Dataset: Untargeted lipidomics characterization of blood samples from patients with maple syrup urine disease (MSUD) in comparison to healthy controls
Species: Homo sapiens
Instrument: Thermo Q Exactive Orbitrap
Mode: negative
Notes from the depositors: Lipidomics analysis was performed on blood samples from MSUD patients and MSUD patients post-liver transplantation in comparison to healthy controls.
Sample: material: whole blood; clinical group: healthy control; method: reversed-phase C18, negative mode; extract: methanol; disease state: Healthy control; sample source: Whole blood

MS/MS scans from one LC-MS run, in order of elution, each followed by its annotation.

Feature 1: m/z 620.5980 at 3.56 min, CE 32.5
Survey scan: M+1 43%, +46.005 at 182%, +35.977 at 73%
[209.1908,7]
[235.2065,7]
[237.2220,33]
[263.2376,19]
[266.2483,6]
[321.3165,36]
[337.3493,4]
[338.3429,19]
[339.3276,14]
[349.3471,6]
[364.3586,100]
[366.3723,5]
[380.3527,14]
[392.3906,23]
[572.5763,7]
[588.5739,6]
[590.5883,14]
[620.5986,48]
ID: [M-H]- of C40H79NO3. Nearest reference: Cer 40:1;O2; the fit is partial. Class: ceramide.
Peak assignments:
  209.1908 C14H25O-
  235.2065 C16H27O-
  237.2220 C16H29O-
  263.2376 C18H31O-
  266.2483 C17H32NO-
  321.3165 C22H41O-
  338.3429 C22H44NO-
  349.3471 C24H45O-
  364.3586 C24H46NO-
  380.3527 C24H46NO2-
  572.5763 C39H74NO-
  590.5883 C39H76NO2-
  620.5986 C40H78NO3- precursor

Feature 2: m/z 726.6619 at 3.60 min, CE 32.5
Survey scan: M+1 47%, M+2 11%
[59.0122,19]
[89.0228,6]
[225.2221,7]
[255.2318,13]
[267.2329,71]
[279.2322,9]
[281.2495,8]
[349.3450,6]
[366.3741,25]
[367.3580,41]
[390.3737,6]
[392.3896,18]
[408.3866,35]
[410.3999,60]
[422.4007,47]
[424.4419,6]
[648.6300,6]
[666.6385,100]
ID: Likely formula C42H85NO4 ([M+CH3COO]-, ion C44H88NO6-). Likely class: Sphingolipids.
Peak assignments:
  225.2221 C15H29O-
  255.2318 C16H31O2-
  267.2329 C17H31O2-
  279.2322 C18H31O2-
  366.3741 C24H48NO-
  367.3580 C24H47O2-
  390.3737 C26H48NO-
  392.3896 C26H50NO-
  410.3999 C26H52NO2-
  422.4007 C27H52NO2-
  648.6300 C42H82NO3-
  666.6385 C42H84NO4-

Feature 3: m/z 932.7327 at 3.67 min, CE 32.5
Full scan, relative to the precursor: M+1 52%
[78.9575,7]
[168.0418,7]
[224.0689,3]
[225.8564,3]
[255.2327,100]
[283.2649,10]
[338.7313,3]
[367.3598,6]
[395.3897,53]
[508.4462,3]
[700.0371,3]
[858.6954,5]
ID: Lipid: PC 16:0_26:0 (C50H100NO8P, [M+CH3COO]-).
Peak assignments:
  168.0418 C4H11NO4P-
  255.2327 C16H31O2-
  395.3897 C26H51O2-
  858.6954 C49H97NO8P-

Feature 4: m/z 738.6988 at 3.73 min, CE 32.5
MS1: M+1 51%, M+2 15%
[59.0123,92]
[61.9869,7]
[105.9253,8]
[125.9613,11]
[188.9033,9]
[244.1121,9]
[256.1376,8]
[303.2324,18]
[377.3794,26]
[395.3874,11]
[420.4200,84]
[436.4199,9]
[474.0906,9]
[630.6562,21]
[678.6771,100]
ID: Likely formula C44H89NO3 ([M+CH3COO]-, ion C46H92NO5-). Likely class: Sphingolipids.
Peak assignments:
  303.2324 C20H31O2-
  420.4200 C28H54NO-
  630.6562 C43H84NO-
  678.6771 C44H88NO3-

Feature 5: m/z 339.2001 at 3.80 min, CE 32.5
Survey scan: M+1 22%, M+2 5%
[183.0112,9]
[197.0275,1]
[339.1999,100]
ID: Likely formula C19H32O3S ([M-H]-, ion C19H31O3S-). Likely class: Benzene and substituted derivatives.
Peak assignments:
  183.0112 C8H7O3S-
  197.0275 C9H9O3S-
  339.1999 C19H31O3S- precursor
